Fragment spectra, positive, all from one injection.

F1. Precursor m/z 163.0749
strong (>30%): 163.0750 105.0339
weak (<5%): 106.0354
Ion formula C10H11O2+; adduct and structure open. May be an in-source fragment. (p = 0.92). Eluted at 357 s.
Fragment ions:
- 105.0339 = C7H5O+ (C3H6O lost)
- 163.0750 = C10H11O2+ precursor

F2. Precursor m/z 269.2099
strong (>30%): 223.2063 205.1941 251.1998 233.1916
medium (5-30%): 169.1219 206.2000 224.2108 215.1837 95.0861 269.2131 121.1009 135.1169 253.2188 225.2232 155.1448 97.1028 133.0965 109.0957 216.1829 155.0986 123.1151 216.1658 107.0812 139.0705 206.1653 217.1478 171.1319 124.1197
Ion formula C16H29O3+; adduct and structure open. (p = 0.98). Eluted at 359 s.
Fragment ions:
- 95.0861 = C7H11+
- 97.1028 = C7H13+
- 121.1009 = C9H13+
- 123.1151 = C9H15+
- 135.1169 = C10H15+
- 155.1448 = C10H19O+
- 169.1219 = C10H17O2+
- 205.1941 = C15H25+ (CH2O2 + H2O lost)
- 223.2063 = C15H27O+ (CH2O2 lost)
- 225.2232 = C15H29O+ (CO2 lost)
- 233.1916 = C16H25O+ (2 H2O lost)
- 251.1998 = C16H27O2+ (H2O lost)
- 269.2131 = C16H29O3+ precursor

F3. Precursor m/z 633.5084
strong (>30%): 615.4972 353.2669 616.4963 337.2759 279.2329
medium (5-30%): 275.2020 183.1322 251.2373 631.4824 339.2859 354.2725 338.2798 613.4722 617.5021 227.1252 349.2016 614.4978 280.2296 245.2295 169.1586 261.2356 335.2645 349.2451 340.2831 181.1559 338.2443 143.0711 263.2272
Ion formula C39H69O6+; adduct and structure open. (p = 0.91). Eluted at 515 s.
Fragment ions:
- 143.0711 = C7H11O3+
- 169.1586 = C11H21O+
- 251.2373 = C17H31O+
- 275.2020 = C18H27O2+
- 279.2329 = C18H31O2+
- 337.2759 = C21H37O3+
- 339.2859 = C21H39O3+
- 349.2016 = C20H29O5+
- 353.2669 = C21H37O4+
- 615.4972 = C39H67O5+ (H2O lost)

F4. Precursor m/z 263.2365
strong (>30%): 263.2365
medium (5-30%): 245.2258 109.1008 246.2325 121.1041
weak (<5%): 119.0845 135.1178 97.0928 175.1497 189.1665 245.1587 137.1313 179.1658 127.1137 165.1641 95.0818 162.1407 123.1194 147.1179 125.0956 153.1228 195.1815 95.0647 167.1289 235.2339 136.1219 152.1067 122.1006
Ion formula C18H31O+; adduct and structure open. (p = 1.00). Eluted at 401 s.
Fragment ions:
- 109.1008 = C8H13+
- 119.0845 = C9H11+
- 125.0956 = C8H13O+
- 135.1178 = C10H15+
- 137.1313 = C10H17+
- 147.1179 = C11H15+
- 165.1641 = C12H21+ (C6H10O lost)
- 175.1497 = C13H19+ (C5H12O lost)
- 245.2258 = C18H29+ (H2O lost)
- 263.2365 = C18H31O+ precursor

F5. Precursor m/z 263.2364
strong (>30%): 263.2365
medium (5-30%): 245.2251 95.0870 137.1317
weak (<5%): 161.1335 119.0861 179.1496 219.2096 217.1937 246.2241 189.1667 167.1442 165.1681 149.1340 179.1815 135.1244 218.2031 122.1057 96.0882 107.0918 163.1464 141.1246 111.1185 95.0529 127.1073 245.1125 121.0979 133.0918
Ion formula C18H31O+; adduct and structure open. (p = 1.00). Eluted at 363 s.
Fragment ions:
- 95.0870 = C7H11+
- 111.1185 = C8H15+
- 119.0861 = C9H11+
- 137.1317 = C10H17+
- 149.1340 = C11H17+
- 161.1335 = C12H17+
- 163.1464 = C12H19+
- 167.1442 = C11H19O+ (C7H12 lost)
- 179.1815 = C13H23+ (C5H8O lost)
- 217.1937 = C16H25+ (C2H6O lost)
- 219.2096 = C16H27+ (C2H4O lost)
- 245.2251 = C18H29+ (H2O lost)
- 263.2365 = C18H31O+ precursor

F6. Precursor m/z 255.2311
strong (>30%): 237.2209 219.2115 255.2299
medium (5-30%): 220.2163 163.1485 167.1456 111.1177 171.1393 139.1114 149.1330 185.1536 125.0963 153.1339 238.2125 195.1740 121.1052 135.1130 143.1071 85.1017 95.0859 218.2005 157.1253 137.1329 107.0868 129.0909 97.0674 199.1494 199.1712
Ion formula C16H31O2+; adduct and structure open. (p = 1.00). Eluted at 430 s.
Fragment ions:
- 85.1017 = C6H13+
- 95.0859 = C7H11+
- 107.0868 = C8H11+
- 111.1177 = C8H15+
- 125.0963 = C8H13O+
- 129.0909 = C7H13O2+
- 137.1329 = C10H17+
- 139.1114 = C9H15O+
- 143.1071 = C8H15O2+
- 171.1393 = C10H19O2+ (C6H12 lost)
- 185.1536 = C11H21O2+ (C5H10 lost)
- 195.1740 = C13H23O+ (C3H8O lost)
- 199.1712 = C12H23O2+ (C4H8 lost)
- 219.2115 = C16H27+ (2 H2O lost)
- 237.2209 = C16H29O+ (H2O lost)
- 255.2299 = C16H31O2+ precursor

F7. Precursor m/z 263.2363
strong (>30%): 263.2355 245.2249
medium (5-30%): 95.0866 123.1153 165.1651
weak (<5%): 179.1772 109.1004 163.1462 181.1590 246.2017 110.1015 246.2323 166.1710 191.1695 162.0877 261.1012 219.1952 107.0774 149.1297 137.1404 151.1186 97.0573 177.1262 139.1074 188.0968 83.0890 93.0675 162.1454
Ion formula C18H31O+; adduct and structure open. (p = 0.97). Eluted at 405 s.
Fragment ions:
- 95.0866 = C7H11+
- 109.1004 = C8H13+
- 123.1153 = C9H15+
- 165.1651 = C12H21+ (C6H10O lost)
- 177.1262 = C12H17O+ (C6H14 lost)
- 181.1590 = C12H21O+ (C6H10 lost)
- 245.2249 = C18H29+ (H2O lost)
- 263.2355 = C18H31O+ precursor

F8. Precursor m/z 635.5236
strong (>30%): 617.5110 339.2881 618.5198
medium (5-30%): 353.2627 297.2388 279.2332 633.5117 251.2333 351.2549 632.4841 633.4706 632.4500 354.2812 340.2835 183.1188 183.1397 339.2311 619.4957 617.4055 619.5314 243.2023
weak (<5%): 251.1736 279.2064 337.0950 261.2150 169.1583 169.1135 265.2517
Ion formula C39H71O6+; adduct and structure open. (p = 0.90). Eluted at 574 s.
Fragment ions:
- 169.1583 = C11H21O+
- 183.1188 = C14H15+
- 183.1397 = C11H19O2+
- 265.2517 = C18H33O+
- 279.2332 = C18H31O2+
- 339.2311 = C23H31O2+
- 339.2881 = C21H39O3+
- 351.2549 = C21H35O4+
- 617.5110 = C39H69O5+ (H2O lost)
- 619.4957 = C38H67O6+ (CH4 lost)

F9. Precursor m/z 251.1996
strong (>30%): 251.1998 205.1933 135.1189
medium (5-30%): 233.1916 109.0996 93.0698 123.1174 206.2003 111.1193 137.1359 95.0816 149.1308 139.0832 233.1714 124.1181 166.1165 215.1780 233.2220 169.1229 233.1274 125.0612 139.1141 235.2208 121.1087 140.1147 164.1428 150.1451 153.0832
Ion formula C16H27O2+; adduct and structure open. (p = 0.98). Eluted at 347 s.
Fragment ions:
- 93.0698 = C7H9+
- 109.0996 = C8H13+
- 123.1174 = C9H15+
- 125.0612 = C7H9O2+
- 149.1308 = C11H17+
- 169.1229 = C10H17O2+ (C6H10 lost)
- 205.1933 = C15H25+ (CH2O2 lost)
- 215.1780 = C16H23+ (2 H2O lost)
- 233.1916 = C16H25O+ (H2O lost)
- 251.1998 = C16H27O2+ precursor

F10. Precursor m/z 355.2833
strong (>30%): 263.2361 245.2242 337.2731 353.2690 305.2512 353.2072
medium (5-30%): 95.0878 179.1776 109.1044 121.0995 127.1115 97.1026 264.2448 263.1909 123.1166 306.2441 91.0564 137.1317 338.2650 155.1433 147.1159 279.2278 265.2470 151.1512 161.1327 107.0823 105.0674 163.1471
Tentative: MG 18:2 (C21H38O4, [M+H]+). Double-bond position and branching are not determined. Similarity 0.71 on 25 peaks. Eluted at 353 s.
Fragment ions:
- 97.1026 = C7H13+
- 121.0995 = C9H13+
- 123.1166 = C9H15+
- 137.1317 = C10H17+
- 147.1159 = C11H15+
- 155.1433 = C10H19O+
- 161.1327 = C12H17+
- 163.1471 = C12H19+
- 179.1776 = C13H23+
- 245.2242 = C18H29+
- 263.2361 = C18H31O+ (C3H8O3 lost)
- 337.2731 = C21H37O3+ (H2O lost)

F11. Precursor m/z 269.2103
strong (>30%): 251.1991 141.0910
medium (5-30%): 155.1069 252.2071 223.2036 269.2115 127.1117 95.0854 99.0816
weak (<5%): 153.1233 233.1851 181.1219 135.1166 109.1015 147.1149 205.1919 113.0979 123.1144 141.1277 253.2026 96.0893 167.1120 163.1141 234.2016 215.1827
Likely formula C16H28O3 ([M+H]+, ion C16H29O3+). (p = 0.73). Eluted at 340 s.
Fragment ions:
- 95.0854 = C7H11+
- 99.0816 = C6H11O+
- 127.1117 = C8H15O+
- 135.1166 = C10H15+
- 141.0910 = C8H13O2+
- 155.1069 = C9H15O2+
- 181.1219 = C11H17O2+ (C5H12O lost)
- 223.2036 = C15H27O+ (CH2O2 lost)
- 251.1991 = C16H27O2+ (H2O lost)
- 269.2115 = C16H29O3+ precursor

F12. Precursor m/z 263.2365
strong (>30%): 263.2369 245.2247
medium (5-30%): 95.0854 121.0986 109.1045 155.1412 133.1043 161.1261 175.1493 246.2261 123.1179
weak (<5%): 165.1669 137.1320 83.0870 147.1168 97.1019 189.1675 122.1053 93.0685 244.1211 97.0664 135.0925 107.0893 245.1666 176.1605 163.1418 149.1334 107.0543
Ion formula C18H31O+; adduct and structure open. (p = 0.99). Eluted at 348 s.
Fragment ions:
- 83.0870 = C6H11+
- 93.0685 = C7H9+
- 95.0854 = C7H11+
- 97.0664 = C6H9O+
- 97.1019 = C7H13+
- 123.1179 = C9H15+
- 137.1320 = C10H17+
- 147.1168 = C11H15+
- 149.1334 = C11H17+
- 175.1493 = C13H19+ (C5H12O lost)
- 245.2247 = C18H29+ (H2O lost)
- 263.2369 = C18H31O+ precursor

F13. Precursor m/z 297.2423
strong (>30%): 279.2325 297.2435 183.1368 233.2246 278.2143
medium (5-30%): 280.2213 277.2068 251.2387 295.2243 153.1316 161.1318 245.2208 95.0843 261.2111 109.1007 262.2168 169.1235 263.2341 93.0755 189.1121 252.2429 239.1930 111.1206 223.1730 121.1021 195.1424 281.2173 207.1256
Ion formula C18H33O3+; adduct and structure open. (p = 0.93). Eluted at 412 s.
Fragment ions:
- 95.0843 = C7H11+
- 109.1007 = C8H13+
- 121.1021 = C9H13+
- 161.1318 = C12H17+
- 169.1235 = C10H17O2+
- 183.1368 = C11H19O2+
- 233.2246 = C17H29+ (CH2O2 + H2O lost)
- 251.2387 = C17H31O+ (CH2O2 lost)
- 279.2325 = C18H31O2+ (H2O lost)
- 297.2435 = C18H33O3+ precursor

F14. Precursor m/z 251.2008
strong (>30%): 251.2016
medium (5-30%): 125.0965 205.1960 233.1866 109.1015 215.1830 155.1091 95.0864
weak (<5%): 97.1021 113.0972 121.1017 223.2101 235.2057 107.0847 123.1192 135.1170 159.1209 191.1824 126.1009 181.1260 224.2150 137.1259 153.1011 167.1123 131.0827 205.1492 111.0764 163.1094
Ion formula C16H27O2+; adduct and structure open. (p = 1.00). Eluted at 343 s.
Fragment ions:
- 95.0864 = C7H11+
- 97.1021 = C7H13+
- 107.0847 = C8H11+
- 109.1015 = C8H13+
- 113.0972 = C7H13O+
- 121.1017 = C9H13+
- 125.0965 = C8H13O+
- 135.1170 = C10H15+
- 205.1960 = C15H25+ (CH2O2 lost)
- 251.2016 = C16H27O2+ precursor

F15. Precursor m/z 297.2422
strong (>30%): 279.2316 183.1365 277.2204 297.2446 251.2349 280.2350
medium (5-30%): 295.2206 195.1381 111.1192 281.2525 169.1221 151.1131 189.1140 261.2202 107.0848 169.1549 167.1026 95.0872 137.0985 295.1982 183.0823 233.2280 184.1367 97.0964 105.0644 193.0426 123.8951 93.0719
Ion formula C18H33O3+; adduct and structure open. (p = 0.98). Eluted at 413 s.
Fragment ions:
- 95.0872 = C7H11+
- 107.0848 = C8H11+
- 151.1131 = C10H15O+
- 169.1221 = C10H17O2+
- 183.1365 = C11H19O2+
- 195.1381 = C12H19O2+
- 233.2280 = C17H29+ (CH2O2 + H2O lost)
- 251.2349 = C17H31O+ (CH2O2 lost)
- 261.2202 = C18H29O+ (2 H2O lost)
- 279.2316 = C18H31O2+ (H2O lost)
- 297.2446 = C18H33O3+ precursor

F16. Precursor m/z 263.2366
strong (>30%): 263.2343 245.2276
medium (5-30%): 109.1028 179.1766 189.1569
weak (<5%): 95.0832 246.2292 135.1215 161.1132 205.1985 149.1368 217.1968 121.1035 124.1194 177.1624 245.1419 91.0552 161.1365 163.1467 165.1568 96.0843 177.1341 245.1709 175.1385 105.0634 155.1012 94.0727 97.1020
Ion formula C18H31O+; adduct and structure open. (p = 0.98). Eluted at 404 s.
Fragment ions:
- 91.0552 = C7H7+
- 97.1020 = C7H13+
- 109.1028 = C8H13+
- 163.1467 = C12H19+
- 177.1624 = C13H21+ (C5H10O lost)
- 217.1968 = C16H25+ (C2H6O lost)
- 245.2276 = C18H29+ (H2O lost)
- 263.2343 = C18H31O+ precursor

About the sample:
Species: Homo sapiens
Mass spectrometer: maXis
Clinical group: deceased
Treatment: decomposition of donor body outdoors
Extract: 80% methanol
Method: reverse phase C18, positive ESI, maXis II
Material: skin swab
Study: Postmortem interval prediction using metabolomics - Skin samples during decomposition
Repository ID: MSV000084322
